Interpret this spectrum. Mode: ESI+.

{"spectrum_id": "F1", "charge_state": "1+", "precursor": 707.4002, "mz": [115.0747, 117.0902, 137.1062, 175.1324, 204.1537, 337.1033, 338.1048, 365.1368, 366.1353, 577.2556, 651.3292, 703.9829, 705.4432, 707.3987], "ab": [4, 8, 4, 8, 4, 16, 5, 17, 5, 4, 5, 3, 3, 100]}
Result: Formula C39H47FN10O2 ([M+H]+), rings plus double bonds: 21. No structure assigned. RT = 499 s.
Assigned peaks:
707.3987: precursor
651.3292: C35H40FN10O2+ (C4H8 lost)
577.2556: C31H30FN10O+ (C8H18O lost)
115.0747: C6H11O2+

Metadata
Source: Homo sapiens
Mass spectrometer: maXis
Study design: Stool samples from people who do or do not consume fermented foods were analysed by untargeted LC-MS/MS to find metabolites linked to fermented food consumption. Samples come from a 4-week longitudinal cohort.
Run details: material: feces
Title: Danone fermentation study
Keywords: fecal, fermentation, fermented foods
